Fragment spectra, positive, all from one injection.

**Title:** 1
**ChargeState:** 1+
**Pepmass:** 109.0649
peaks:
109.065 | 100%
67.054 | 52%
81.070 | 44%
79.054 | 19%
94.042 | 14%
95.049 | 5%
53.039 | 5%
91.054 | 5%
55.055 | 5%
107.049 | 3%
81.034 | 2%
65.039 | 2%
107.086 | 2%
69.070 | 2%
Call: The ion is C7H9O+. Confidence 1.00. RT 10.9 min.
Peak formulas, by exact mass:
53.039 C4H5+ (loss of C3H4O)
55.055 C4H7+ (loss of C3H2O)
65.039 C5H5+ (loss of C2H4O)
67.054 C5H7+ (loss of C2H2O)
79.054 C6H7+ (loss of CH2O)
81.034 C5H5O+ (loss of C2H4)
81.070 C6H9+ (loss of CO)
91.054 C7H7+ (loss of H2O)
94.042 C6H6O+•
95.049 C6H7O+ (loss of CH2)
109.065 precursor

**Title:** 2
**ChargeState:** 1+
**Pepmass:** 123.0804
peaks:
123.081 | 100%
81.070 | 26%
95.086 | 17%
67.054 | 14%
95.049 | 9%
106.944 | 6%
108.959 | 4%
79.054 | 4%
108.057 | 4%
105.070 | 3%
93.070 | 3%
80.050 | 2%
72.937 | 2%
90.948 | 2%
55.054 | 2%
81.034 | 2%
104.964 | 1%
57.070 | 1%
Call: The ion is C8H11O+. Class: Phenols. Confidence 1.00. RT 10.9 min.
Peak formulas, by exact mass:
55.054 C4H7+ (loss of C4H4O)
57.070 C4H9+ (loss of C4H2O)
67.054 C5H7+ (loss of C3H4O)
79.054 C6H7+ (loss of C2H4O)
81.034 C5H5O+ (loss of C3H6)
81.070 C6H9+ (loss of C2H2O)
93.070 C7H9+ (loss of CH2O)
95.049 C6H7O+ (loss of C2H4)
95.086 C7H11+ (loss of CO)
105.070 C8H9+ (loss of H2O)
108.057 C7H8O+•
123.081 precursor

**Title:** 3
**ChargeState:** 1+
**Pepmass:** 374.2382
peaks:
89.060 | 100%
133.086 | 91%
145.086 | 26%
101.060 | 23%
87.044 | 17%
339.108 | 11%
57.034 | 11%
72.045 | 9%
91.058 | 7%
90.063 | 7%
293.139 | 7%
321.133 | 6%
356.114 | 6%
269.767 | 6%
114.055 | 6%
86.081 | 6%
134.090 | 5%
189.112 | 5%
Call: Ion C15H36NO9+, likely [M+NH4]+ of C15H32O9; structure open. Confidence 0.94. RT 10.9 min.
Structure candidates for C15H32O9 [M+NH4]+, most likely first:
0.32 1,3-bis[2-[2-(2-hydroxyethoxy)ethoxy]ethoxy]propan-2-ol, OCCOCCOCCOCC(O)COCCOCCOCCO
0.07 OCCOCCOCC(COCCOCCO)OCCOCCO
0.04 OCCOCCOCCOCCOCCOCCOCC(O)CO
0.57 other
Peak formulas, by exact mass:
57.034 C3H5O+
87.044 C4H7O2+
89.060 C4H9O2+
101.060 C5H9O2+
133.086 C6H13O3+
145.086 C7H13O3+
189.112 C9H17O4+

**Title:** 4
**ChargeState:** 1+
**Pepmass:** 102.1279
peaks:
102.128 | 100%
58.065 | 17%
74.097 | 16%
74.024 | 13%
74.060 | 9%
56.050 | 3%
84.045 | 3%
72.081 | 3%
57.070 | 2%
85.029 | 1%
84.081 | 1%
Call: Ion C6H16N+, likely [M+H]+ of C6H15N; structure open. Class: Organonitrogen compounds. Confidence 0.99. RT 10.9 min.
Structure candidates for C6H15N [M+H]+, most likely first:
0.57 Triethylamine, CCN(CC)CC
0.04 hexylamine, CCCCCCN
0.39 other
Peak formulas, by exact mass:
57.070 C4H9+ (loss of C2H7N)
58.065 C3H8N+ (loss of C3H8)
72.081 C4H10N+ (loss of C2H6)
74.097 C4H12N+ (loss of C2H4)
102.128 precursor

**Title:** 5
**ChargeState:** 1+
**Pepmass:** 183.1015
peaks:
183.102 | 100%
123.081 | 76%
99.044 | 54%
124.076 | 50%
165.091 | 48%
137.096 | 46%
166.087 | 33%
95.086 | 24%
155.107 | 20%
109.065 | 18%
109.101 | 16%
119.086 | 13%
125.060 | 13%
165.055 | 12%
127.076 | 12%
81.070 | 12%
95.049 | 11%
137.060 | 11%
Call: The ion is C10H15O3+. Confidence 1.00. RT 10.9 min.
Peak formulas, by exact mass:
81.070 C6H9+
95.049 C6H7O+ (loss of C4H8O2)
95.086 C7H11+ (loss of C3H4O3)
99.044 C5H7O2+ (loss of C5H8O)
109.065 C7H9O+ (loss of C3H6O2)
109.101 C8H13+ (loss of C2H2O3)
119.086 C9H11+ (loss of CH2O2 + H2O)
123.081 C8H11O+ (loss of C2H4O2)
125.060 C7H9O2+ (loss of C3H6O)
127.076 C7H11O2+ (loss of C3H4O)
137.060 C8H9O2+ (loss of C2H6O)
137.096 C9H13O+ (loss of CH2O2)
155.107 C9H15O2+ (loss of CO)
165.091 C10H13O2+ (loss of H2O)
183.102 precursor

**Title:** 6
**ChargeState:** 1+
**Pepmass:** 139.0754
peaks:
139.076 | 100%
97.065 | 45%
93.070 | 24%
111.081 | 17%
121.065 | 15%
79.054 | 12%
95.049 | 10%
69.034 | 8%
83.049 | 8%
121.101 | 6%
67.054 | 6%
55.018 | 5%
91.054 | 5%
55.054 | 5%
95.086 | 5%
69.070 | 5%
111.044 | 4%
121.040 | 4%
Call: The ion is C8H11O2+. Confidence 1.00. RT 10.9 min.
Peak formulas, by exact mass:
55.018 C3H3O+ (loss of C5H8O)
55.054 C4H7+ (loss of C4H4O2)
67.054 C5H7+ (loss of C3H4O2)
69.034 C4H5O+ (loss of C4H6O)
69.070 C5H9+ (loss of C3H2O2)
79.054 C6H7+ (loss of C2H4O2)
83.049 C5H7O+ (loss of C3H4O)
91.054 C7H7+ (loss of CH4O2)
93.070 C7H9+ (loss of CH2O2)
95.049 C6H7O+ (loss of C2H4O)
95.086 C7H11+ (loss of CO2)
97.065 C6H9O+ (loss of C2H2O)
111.044 C6H7O2+ (loss of C2H4)
111.081 C7H11O+ (loss of CO)
121.065 C8H9O+ (loss of H2O)
139.076 precursor

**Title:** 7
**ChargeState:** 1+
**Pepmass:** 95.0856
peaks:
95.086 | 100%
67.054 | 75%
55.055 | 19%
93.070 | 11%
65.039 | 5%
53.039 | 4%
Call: The ion is C7H11+. Confidence 1.00. RT 10.9 min.
Peak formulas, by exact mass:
53.039 C4H5+ (loss of C3H6)
55.055 C4H7+ (loss of C3H4)
65.039 C5H5+ (loss of C2H6)
67.054 C5H7+ (loss of C2H4)
95.086 precursor

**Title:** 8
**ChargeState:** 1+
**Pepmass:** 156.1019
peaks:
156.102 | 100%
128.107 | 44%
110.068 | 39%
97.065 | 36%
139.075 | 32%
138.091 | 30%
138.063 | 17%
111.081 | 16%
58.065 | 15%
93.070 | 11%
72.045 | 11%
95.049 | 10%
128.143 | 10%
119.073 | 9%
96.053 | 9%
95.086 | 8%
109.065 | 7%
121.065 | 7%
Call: The ion is C8H14NO2+. Confidence 1.00. RT 10.9 min.
Structure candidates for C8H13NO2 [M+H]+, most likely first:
0.11 Bemegride, CCC1(C)CC(=O)NC(=O)C1
0.89 other
Peak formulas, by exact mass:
58.065 C3H8N+ (loss of C5H6O2)
72.045 C3H6NO+ (loss of C5H8O)
93.070 C7H9+ (loss of CH5NO2)
95.049 C6H7O+ (loss of C2H7NO)
95.086 C7H11+ (loss of CH3NO2)
97.065 C6H9O+ (loss of C2H5NO)
109.065 C7H9O+ (loss of CH5NO)
111.081 C7H11O+ (loss of CH3NO)
119.073 C8H9N+•
121.065 C8H9O+ (loss of H2O + NH3)
128.107 C7H14NO+ (loss of CO)
138.091 C8H12NO+ (loss of H2O)
139.075 C8H11O2+ (loss of NH3)
156.102 precursor

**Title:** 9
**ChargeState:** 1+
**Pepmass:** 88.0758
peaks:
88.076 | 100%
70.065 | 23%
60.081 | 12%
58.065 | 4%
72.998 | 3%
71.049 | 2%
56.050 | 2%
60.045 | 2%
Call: The ion is C4H10NO+. Confidence 0.91. RT 10.9 min.
Peak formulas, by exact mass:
56.050 C3H6N+ (loss of CH4O)
58.065 C3H8N+ (loss of CH2O)
60.045 C2H6NO+ (loss of C2H4)
60.081 C3H10N+ (loss of CO)
70.065 C4H8N+ (loss of H2O)
71.049 C4H7O+ (loss of NH3)
88.076 precursor

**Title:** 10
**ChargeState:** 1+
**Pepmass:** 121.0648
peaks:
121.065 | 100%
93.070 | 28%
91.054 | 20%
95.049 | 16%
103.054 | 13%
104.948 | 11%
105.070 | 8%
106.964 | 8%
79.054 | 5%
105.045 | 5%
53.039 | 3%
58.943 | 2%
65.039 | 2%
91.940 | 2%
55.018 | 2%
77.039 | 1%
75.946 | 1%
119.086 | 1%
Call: The ion is C8H9O+. Confidence 1.00. RT 11.0 min.
Peak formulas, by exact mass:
53.039 C4H5+ (loss of C4H4O)
55.018 C3H3O+ (loss of C5H6)
65.039 C5H5+ (loss of C3H4O)
77.039 C6H5+ (loss of C2H4O)
79.054 C6H7+ (loss of C2H2O)
91.054 C7H7+ (loss of CH2O)
93.070 C7H9+ (loss of CO)
95.049 C6H7O+ (loss of C2H2)
103.054 C8H7+ (loss of H2O)
121.065 precursor

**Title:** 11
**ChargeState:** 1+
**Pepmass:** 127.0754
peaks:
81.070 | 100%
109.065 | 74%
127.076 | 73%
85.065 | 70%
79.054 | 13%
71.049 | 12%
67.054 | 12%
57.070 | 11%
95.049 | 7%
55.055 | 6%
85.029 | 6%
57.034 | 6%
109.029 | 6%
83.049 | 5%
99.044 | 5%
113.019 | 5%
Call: The ion is C7H11O2+. Confidence 1.00. RT 11.0 min.
Peak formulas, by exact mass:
55.055 C4H7+ (loss of C3H4O2)
57.034 C3H5O+ (loss of C4H6O)
57.070 C4H9+ (loss of C3H2O2)
67.054 C5H7+ (loss of C2H4O2)
71.049 C4H7O+ (loss of C3H4O)
79.054 C6H7+ (loss of CH4O2)
81.070 C6H9+ (loss of CH2O2)
83.049 C5H7O+ (loss of C2H4O)
85.029 C4H5O2+ (loss of C3H6)
85.065 C5H9O+ (loss of C2H2O)
95.049 C6H7O+ (loss of CH4O)
99.044 C5H7O2+ (loss of C2H4)
109.065 C7H9O+ (loss of H2O)
127.076 precursor

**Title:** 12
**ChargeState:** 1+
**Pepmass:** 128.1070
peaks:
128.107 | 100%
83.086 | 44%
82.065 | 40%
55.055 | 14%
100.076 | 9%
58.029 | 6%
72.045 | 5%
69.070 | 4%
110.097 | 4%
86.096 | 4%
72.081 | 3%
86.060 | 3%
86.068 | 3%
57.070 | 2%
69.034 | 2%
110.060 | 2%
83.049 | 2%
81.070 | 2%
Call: The ion is C7H14NO+. Confidence 1.00. RT 11.0 min.
Peak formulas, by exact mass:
55.055 C4H7+ (loss of C3H7NO)
57.070 C4H9+ (loss of C3H5NO)
58.029 C2H4NO+ (loss of C5H10)
69.034 C4H5O+ (loss of C3H9N)
69.070 C5H9+ (loss of C2H5NO)
72.045 C3H6NO+ (loss of C4H8)
72.081 C4H10N+ (loss of C3H4O)
81.070 C6H9+ (loss of CH5NO)
82.065 C5H8N+ (loss of C2H6O)
83.049 C5H7O+ (loss of C2H7N)
83.086 C6H11+ (loss of CH3NO)
86.060 C4H8NO+ (loss of C3H6)
86.096 C5H12N+ (loss of C2H2O)
100.076 C5H10NO+ (loss of C2H4)
110.097 C7H12N+ (loss of H2O)
128.107 precursor

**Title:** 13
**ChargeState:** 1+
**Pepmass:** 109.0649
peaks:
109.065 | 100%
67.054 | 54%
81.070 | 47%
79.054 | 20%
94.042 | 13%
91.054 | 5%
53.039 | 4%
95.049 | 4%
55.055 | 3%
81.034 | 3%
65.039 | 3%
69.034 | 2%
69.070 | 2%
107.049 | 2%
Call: The ion is C7H9O+. Confidence 1.00. RT 11.0 min.
Peak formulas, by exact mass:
53.039 C4H5+ (loss of C3H4O)
55.055 C4H7+ (loss of C3H2O)
65.039 C5H5+ (loss of C2H4O)
67.054 C5H7+ (loss of C2H2O)
69.034 C4H5O+ (loss of C3H4)
79.054 C6H7+ (loss of CH2O)
81.034 C5H5O+ (loss of C2H4)
81.070 C6H9+ (loss of CO)
91.054 C7H7+ (loss of H2O)
94.042 C6H6O+•
95.049 C6H7O+ (loss of CH2)
109.065 precursor

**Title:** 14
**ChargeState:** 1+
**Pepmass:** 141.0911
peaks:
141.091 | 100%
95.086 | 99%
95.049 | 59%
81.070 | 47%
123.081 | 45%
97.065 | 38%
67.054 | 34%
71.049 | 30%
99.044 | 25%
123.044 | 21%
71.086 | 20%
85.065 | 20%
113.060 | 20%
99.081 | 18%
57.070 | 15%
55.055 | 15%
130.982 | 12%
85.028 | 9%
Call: The ion is C8H13O2+. Confidence 1.00. RT 11.0 min.
Peak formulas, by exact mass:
55.055 C4H7+ (loss of C4H6O2)
57.070 C4H9+ (loss of C4H4O2)
67.054 C5H7+ (loss of C3H6O2)
71.049 C4H7O+ (loss of C4H6O)
71.086 C5H11+ (loss of C3H2O2)
81.070 C6H9+ (loss of C2H4O2)
85.028 C4H5O2+ (loss of C4H8)
85.065 C5H9O+ (loss of C3H4O)
95.049 C6H7O+ (loss of C2H6O)
95.086 C7H11+ (loss of CH2O2)
97.065 C6H9O+ (loss of C2H4O)
99.044 C5H7O2+ (loss of C3H6)
99.081 C6H11O+ (loss of C2H2O)
113.060 C6H9O2+ (loss of C2H4)
123.081 C8H11O+ (loss of H2O)
141.091 precursor

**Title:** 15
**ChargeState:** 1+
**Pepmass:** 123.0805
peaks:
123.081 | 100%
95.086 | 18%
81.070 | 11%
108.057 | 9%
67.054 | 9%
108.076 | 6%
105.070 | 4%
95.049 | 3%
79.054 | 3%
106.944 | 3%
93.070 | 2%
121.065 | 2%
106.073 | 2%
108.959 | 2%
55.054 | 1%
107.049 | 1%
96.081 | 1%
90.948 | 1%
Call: The ion is C8H11O+. Class: Phenols. Confidence 1.00. RT 11.1 min.
Peak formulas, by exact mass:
55.054 C4H7+ (loss of C4H4O)
67.054 C5H7+ (loss of C3H4O)
79.054 C6H7+ (loss of C2H4O)
81.070 C6H9+ (loss of C2H2O)
93.070 C7H9+ (loss of CH2O)
95.049 C6H7O+ (loss of C2H4)
95.086 C7H11+ (loss of CO)
105.070 C8H9+ (loss of H2O)
107.049 C7H7O+ (loss of CH4)
108.057 C7H8O+•
123.081 precursor

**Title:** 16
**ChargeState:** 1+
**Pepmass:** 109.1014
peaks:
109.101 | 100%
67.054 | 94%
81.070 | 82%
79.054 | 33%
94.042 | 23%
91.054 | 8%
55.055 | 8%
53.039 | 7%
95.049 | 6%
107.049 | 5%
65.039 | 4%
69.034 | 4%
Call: The ion is C8H13+. Confidence 1.00. RT 11.1 min.
Peak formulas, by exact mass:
53.039 C4H5+ (loss of C4H8)
55.055 C4H7+ (loss of C4H6)
65.039 C5H5+ (loss of C3H8)
67.054 C5H7+ (loss of C3H6)
79.054 C6H7+ (loss of C2H6)
81.070 C6H9+ (loss of C2H4)
109.101 precursor

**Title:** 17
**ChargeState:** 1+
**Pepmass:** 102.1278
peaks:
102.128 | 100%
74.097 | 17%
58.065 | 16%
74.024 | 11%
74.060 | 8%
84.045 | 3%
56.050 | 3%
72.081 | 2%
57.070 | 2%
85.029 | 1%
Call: Ion C6H16N+, likely [M+H]+ of C6H15N; structure open. Confidence 0.99. RT 11.1 min.
Structure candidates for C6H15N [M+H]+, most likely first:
0.57 Triethylamine, CCN(CC)CC
0.04 hexylamine, CCCCCCN
0.39 other
Peak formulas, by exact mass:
57.070 C4H9+ (loss of C2H7N)
58.065 C3H8N+ (loss of C3H8)
72.081 C4H10N+ (loss of C2H6)
74.097 C4H12N+ (loss of C2H4)
102.128 precursor

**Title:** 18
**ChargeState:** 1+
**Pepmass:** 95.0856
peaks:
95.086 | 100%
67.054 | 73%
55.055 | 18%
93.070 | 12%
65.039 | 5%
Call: The ion is C7H11+. Confidence 1.00. RT 11.1 min.
Peak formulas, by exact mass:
55.055 C4H7+ (loss of C3H4)
65.039 C5H5+ (loss of C2H6)
67.054 C5H7+ (loss of C2H4)
95.086 precursor

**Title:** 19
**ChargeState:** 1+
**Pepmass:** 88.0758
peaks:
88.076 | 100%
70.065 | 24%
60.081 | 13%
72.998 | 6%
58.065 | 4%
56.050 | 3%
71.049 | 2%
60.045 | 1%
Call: The ion is C4H10NO+. Confidence 1.00. RT 11.1 min.
Peak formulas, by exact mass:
56.050 C3H6N+ (loss of CH4O)
58.065 C3H8N+ (loss of CH2O)
60.045 C2H6NO+ (loss of C2H4)
60.081 C3H10N+ (loss of CO)
70.065 C4H8N+ (loss of H2O)
71.049 C4H7O+ (loss of NH3)
88.076 precursor

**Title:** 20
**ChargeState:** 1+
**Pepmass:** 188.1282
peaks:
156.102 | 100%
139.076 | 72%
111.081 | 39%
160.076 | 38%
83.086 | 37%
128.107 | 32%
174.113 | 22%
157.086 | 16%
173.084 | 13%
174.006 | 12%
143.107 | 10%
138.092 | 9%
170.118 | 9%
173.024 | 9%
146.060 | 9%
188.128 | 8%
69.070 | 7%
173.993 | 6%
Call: Ion C9H18NO3+, likely [M+H]+ of C9H17NO3; structure open. Class: Fatty Acyls. Confidence 0.90. RT 11.1 min.
Structure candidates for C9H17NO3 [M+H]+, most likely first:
0.35 methyl 8-amino-8-oxooctanoate, COC(=O)CCCCCCC(N)=O
0.04 9-amino-9-oxononanoic acid, NC(=O)CCCCCCCC(=O)O
0.61 other
Peak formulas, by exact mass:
69.070 C5H9+
83.086 C6H11+
111.081 C7H11O+ (loss of C2H7NO2)
128.107 C7H14NO+ (loss of C2H4O2)
138.092 C8H12NO+ (loss of CH6O2)
139.076 C8H11O2+ (loss of CH7NO)
143.107 C8H15O2+ (loss of CH3NO)
156.102 C8H14NO2+ (loss of CH4O)
157.086 C8H13O3+ (loss of CH5N)
170.118 C9H16NO2+ (loss of H2O)
174.113 C8H16NO3+ (loss of CH2)
188.128 precursor

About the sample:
Instrument: Q Exactive HF
Material: river surface water
Setting: river, Luxembourg monitoring
Extract: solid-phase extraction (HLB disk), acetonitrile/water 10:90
Method: LC-HRMS Q Exactive HF, positive mode
Dataset: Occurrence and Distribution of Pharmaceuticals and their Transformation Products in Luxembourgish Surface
